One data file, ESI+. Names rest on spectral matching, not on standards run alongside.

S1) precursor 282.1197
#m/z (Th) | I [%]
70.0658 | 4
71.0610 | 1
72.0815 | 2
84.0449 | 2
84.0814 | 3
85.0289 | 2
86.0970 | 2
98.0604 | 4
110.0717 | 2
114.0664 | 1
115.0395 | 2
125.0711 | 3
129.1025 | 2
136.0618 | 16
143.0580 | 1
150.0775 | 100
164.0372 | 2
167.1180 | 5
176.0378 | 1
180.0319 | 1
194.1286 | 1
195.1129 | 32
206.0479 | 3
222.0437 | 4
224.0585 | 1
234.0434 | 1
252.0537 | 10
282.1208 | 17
Ion formula C11H16N5O4+; adduct and structure open. (p = 0.95). Retention 6.6 min.
Peaks:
  70.0658 = C4H8N+
  136.0618 = C5H6N5+
  150.0775 = C6H8N5+
  167.1180 = C9H15N2O+
  195.1129 = C10H15N2O2+
  282.1208 = precursor

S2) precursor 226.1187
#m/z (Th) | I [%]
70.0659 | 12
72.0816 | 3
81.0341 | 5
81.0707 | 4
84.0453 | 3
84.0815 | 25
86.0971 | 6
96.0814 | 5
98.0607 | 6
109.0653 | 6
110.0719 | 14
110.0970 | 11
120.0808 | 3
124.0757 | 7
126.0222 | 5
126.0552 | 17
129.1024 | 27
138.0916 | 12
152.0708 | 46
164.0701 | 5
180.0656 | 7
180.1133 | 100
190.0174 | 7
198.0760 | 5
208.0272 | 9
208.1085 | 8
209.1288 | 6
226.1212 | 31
Likely formula C10H15N3O3 ([M+H]+, ion C10H16N3O3+). (p = 0.84). Retention 6.8 min.
Peaks:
  70.0659 = C4H8N+
  81.0341 = C5H5O+
  81.0707 = C6H9+
  84.0815 = C5H10N+
  86.0971 = C5H12N+
  96.0814 = C6H10N+
  98.0607 = C5H8NO+
  109.0653 = C7H9O+
  110.0719 = C5H8N3+
  110.0970 = C7H12N+
  124.0757 = C7H10NO+
  126.0552 = C6H8NO2+
  129.1024 = C6H13N2O+
  138.0916 = C8H12NO+
  152.0708 = C8H10NO2+
  164.0701 = C9H10NO2+
  180.0656 = C9H10NO3+
  180.1133 = C9H14N3O+
  208.1085 = C10H14N3O2+
  226.1212 = precursor

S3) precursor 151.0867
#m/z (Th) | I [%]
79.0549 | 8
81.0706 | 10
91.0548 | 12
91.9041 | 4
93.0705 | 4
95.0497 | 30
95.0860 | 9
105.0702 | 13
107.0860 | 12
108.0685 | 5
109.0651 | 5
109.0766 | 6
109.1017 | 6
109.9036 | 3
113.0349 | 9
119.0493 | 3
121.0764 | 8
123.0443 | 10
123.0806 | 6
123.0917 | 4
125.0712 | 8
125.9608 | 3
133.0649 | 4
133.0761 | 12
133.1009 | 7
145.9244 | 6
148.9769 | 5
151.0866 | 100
Ion formula C8H11N2O+; adduct and structure open. (p = 0.99). Retention 6.6 min.
Peaks:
  79.0549 = C6H7+
  81.0706 = C6H9+
  91.0548 = C7H7+
  93.0705 = C7H9+
  95.0497 = C6H7O+
  95.0860 = C7H11+
  108.0685 = C6H8N2+•
  109.0651 = C7H9O+
  109.0766 = C6H9N2+
  121.0764 = C7H9N2+
  123.0917 = C7H11N2+
  125.0712 = C6H9N2O+
  133.0761 = C8H9N2+
  151.0866 = precursor

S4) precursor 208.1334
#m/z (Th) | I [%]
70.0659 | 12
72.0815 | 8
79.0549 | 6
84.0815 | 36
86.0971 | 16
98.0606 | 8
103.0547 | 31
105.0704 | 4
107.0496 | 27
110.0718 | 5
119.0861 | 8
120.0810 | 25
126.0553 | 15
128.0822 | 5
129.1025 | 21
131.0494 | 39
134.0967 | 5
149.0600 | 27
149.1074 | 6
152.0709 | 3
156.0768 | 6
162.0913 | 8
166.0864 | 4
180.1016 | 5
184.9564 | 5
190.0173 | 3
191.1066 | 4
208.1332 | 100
Ion formula C12H18NO2+; adduct and structure open. (p = 1.00). Retention 6.8 min.
Peaks:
  70.0659 = C4H8N+
  72.0815 = C4H10N+
  79.0549 = C6H7+
  84.0815 = C5H10N+
  86.0971 = C5H12N+
  98.0606 = C5H8NO+
  103.0547 = C8H7+
  105.0704 = C8H9+
  107.0496 = C7H7O+
  119.0861 = C9H11+
  120.0810 = C8H10N+
  126.0553 = C6H8NO2+
  131.0494 = C9H7O+
  134.0967 = C9H12N+
  149.0600 = C9H9O2+
  152.0709 = C8H10NO2+
  162.0913 = C10H12NO+
  166.0864 = C9H12NO2+
  180.1016 = C10H14NO2+
  191.1066 = C12H15O2+
  208.1332 = precursor

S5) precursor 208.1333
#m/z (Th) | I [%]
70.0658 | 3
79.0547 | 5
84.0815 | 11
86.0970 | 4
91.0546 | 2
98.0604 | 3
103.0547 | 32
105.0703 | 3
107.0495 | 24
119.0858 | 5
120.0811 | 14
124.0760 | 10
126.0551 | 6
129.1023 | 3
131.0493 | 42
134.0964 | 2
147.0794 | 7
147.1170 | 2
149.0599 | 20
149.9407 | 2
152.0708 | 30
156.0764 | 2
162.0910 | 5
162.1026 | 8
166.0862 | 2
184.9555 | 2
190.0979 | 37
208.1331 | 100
Ion formula C12H18NO2+; adduct and structure open. (p = 1.00). Retention 6.4 min.
Peaks:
  70.0658 = C4H8N+
  79.0547 = C6H7+
  84.0815 = C5H10N+
  86.0970 = C5H12N+
  91.0546 = C7H7+
  98.0604 = C5H8NO+
  103.0547 = C8H7+
  105.0703 = C8H9+
  107.0495 = C7H7O+
  119.0858 = C9H11+
  120.0811 = C8H10N+
  124.0760 = C7H10NO+
  126.0551 = C6H8NO2+
  131.0493 = C9H7O+
  134.0964 = C9H12N+
  147.1170 = C11H15+
  149.0599 = C9H9O2+
  152.0708 = C8H10NO2+
  162.0910 = C10H12NO+
  166.0862 = C9H12NO2+
  208.1331 = precursor

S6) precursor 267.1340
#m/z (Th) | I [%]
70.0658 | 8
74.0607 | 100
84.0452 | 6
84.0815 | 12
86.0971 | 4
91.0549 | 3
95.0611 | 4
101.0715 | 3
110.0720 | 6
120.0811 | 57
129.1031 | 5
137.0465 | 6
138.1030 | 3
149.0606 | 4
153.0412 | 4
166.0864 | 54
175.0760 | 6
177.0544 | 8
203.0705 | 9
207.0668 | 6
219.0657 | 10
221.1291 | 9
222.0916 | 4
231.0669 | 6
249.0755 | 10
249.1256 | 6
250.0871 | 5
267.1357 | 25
Formula C13H18N2O4, ion [M+H]+. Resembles H-Thr-Phe-OH (C(C)(O)C(N)C(=O)NC(Cc1ccccc1)C(=O)O) but not peak for peak; possibly an isomer. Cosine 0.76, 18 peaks. Retention 6.4 min.
Peaks:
  70.0658 = C4H8N+
  74.0607 = C3H8NO+
  84.0452 = C4H6NO+
  84.0815 = C5H10N+
  86.0971 = C5H12N+
  91.0549 = C7H7+
  101.0715 = C4H9N2O+
  120.0811 = C8H10N+
  129.1031 = C6H13N2O+
  149.0606 = C9H9O2+
  166.0864 = C9H12NO2+
  221.1291 = C12H17N2O2+
  267.1357 = precursor

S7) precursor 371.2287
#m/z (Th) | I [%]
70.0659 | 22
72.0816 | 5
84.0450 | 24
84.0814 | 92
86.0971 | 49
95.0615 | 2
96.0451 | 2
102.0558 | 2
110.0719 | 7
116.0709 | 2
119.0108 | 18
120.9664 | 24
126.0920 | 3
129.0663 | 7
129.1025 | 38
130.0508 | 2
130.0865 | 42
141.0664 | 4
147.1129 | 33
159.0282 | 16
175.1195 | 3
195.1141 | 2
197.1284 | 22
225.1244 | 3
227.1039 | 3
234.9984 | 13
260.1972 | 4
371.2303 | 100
Ion formula C17H31N4O5+; adduct and structure open. Class: Polypeptides. (p = 1.00). Retention 6.6 min.
Ranked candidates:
  Pyroglutamylisoleucyllysine, CCC(C)C(NC(=O)C1CCC(=O)N1)C(=O)NC(CCCCN)C(=O)O as [M+H]+: 0.11
  PyroGlu-Leu-Lys, CC(C)CC(NC(=O)C1CCC(=O)N1)C(=O)NC(CCCCN)C(=O)O as [M+H]+: 0.07
  glutamylisoleucyllysine, CCC(C)C(NC(=O)C(N)CCC(=O)O)C(=O)NC(CCCCN)C(=O)O as [M+H-H2O]+: 0.04
  glutamylleucyllysine, CC(C)CC(NC(=O)C(N)CCC(=O)O)C(=O)NC(CCCCN)C(=O)O as [M+H-H2O]+: 0.04
  not listed: 0.74
Peaks:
  70.0659 = C4H8N+
  72.0816 = C4H10N+
  84.0450 = C4H6NO+
  84.0814 = C5H10N+
  86.0971 = C5H12N+
  110.0719 = C5H8N3+
  129.0663 = C5H9N2O2+
  129.1025 = C6H13N2O+
  130.0865 = C6H12NO2+
  141.0664 = C6H9N2O2+
  147.1129 = C6H15N2O2+
  159.0282 = C6H7O5+
  197.1284 = C10H17N2O2+
  371.2303 = precursor

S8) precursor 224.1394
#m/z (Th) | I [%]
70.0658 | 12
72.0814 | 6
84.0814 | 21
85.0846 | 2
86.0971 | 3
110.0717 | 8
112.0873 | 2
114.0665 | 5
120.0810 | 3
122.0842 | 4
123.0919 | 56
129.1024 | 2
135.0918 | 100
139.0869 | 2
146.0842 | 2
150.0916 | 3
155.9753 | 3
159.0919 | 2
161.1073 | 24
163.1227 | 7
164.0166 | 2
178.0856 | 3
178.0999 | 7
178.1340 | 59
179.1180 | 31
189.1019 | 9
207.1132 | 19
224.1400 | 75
Likely formula C11H17N3O2 ([M+H]+, ion C11H18N3O2+). Class: Carboxylic acids and derivatives. (p = 0.90). Retention 7.0 min.
Peaks:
  70.0658 = C4H8N+
  72.0814 = C4H10N+
  84.0814 = C5H10N+
  110.0717 = C5H8N3+
  114.0665 = C4H8N3O+
  123.0919 = C7H11N2+
  135.0918 = C8H11N2+
  161.1073 = C10H13N2+
  163.1227 = C10H15N2+
  178.1340 = C10H16N3+
  179.1180 = C10H15N2O+
  189.1019 = C11H13N2O+
  207.1132 = C11H15N2O2+
  224.1400 = precursor

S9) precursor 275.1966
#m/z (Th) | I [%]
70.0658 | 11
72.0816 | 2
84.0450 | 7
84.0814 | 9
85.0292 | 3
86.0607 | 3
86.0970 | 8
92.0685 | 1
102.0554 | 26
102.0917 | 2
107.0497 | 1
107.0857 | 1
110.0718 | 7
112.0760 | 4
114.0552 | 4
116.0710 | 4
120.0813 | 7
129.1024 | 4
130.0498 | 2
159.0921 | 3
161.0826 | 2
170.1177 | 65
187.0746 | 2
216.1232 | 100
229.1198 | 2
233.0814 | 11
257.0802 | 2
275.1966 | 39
Ion formula C13H27N2O4+; adduct and structure open. (p = 0.98). Retention 6.6 min.
Ranked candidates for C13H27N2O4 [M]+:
  CC(C)CC(NC(=O)CC(O)C[N+](C)(C)C)C(=O)O (in silico): 0.11
  CCC(C)C(NC(=O)CC(O)C[N+](C)(C)C)C(=O)O (in silico): 0.07
  not listed: 0.82
Peaks:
  70.0658 = C4H8N+
  84.0450 = C4H6NO+
  84.0814 = C5H10N+
  86.0970 = C5H12N+
  102.0554 = C4H8NO2+
  114.0552 = C5H8NO2+
  116.0710 = C5H10NO2+
  120.0813 = C8H10N+
  129.1024 = C6H13N2O+
  170.1177 = C9H16NO2+
  216.1232 = C10H18NO4+
  275.1966 = precursor

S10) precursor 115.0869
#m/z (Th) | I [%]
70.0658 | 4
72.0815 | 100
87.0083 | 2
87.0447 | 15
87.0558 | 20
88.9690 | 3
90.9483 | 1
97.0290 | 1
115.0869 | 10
Ion formula C5H11N2O+; adduct and structure open. (p = 0.96). Retention 7.0 min.
Peaks:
  72.0815 = C4H10N+
  87.0558 = C3H7N2O+
  115.0869 = precursor

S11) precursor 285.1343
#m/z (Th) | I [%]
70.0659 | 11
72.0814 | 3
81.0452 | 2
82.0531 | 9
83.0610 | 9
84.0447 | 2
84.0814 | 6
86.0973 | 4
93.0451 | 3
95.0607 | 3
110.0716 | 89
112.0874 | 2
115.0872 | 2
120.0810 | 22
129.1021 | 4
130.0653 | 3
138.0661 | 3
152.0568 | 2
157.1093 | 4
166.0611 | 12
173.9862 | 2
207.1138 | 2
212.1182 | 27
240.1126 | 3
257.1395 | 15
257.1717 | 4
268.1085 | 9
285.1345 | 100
Likely formula C15H16N4O2 ([M+H]+, ion C15H17N4O2+). Class: Carboxylic acids and derivatives. (p = 0.83). Retention 6.3 min.
Ranked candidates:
  CYCLO(-HIS-PHE), O=C1NC(Cc2cnc[nH]2)C(=O)NC1Cc1ccccc1 as [M+H]+: 0.41
  Phe-his, NC(Cc1ccccc1)C(=O)NC(Cc1cnc[nH]1)C(=O)O as [M+H-H2O]+: 0.09
  not listed: 0.50
Peaks:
  70.0659 = C4H8N+
  83.0610 = C4H7N2+
  84.0814 = C5H10N+
  86.0973 = C5H12N+
  110.0716 = C5H8N3+
  120.0810 = C8H10N+
  166.0611 = C7H8N3O2+
  212.1182 = C13H14N3+
  257.1395 = C14H17N4O+
  268.1085 = C15H14N3O2+
  285.1345 = precursor

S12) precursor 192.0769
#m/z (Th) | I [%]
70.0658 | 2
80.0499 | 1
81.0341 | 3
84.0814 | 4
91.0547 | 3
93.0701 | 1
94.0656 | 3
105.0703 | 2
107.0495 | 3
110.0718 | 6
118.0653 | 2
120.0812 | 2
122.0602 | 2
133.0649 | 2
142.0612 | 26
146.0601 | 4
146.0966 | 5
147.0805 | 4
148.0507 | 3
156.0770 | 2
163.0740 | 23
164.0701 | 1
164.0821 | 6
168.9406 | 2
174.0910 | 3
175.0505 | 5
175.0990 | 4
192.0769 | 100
Tentative composition C9H10N3O2+. (p = 0.76). Retention 6.7 min.
Peaks:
  80.0499 = C5H6N+
  81.0341 = C5H5O+
  91.0547 = C7H7+
  93.0701 = C7H9+
  94.0656 = C6H8N+
  105.0703 = C8H9+
  107.0495 = C7H7O+
  110.0718 = C5H8N3+
  118.0653 = C8H8N+
  120.0812 = C8H10N+
  122.0602 = C7H8NO+
  142.0612 = C5H8N3O2+
  148.0507 = C7H6N3O+
  163.0740 = C8H9N3O+•
  164.0821 = C8H10N3O+
  175.0505 = C9H7N2O2+
  192.0769 = precursor

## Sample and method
Instrument: Q Exactive
Extract: PBS
Medium: SY
Run type: medium control
Project: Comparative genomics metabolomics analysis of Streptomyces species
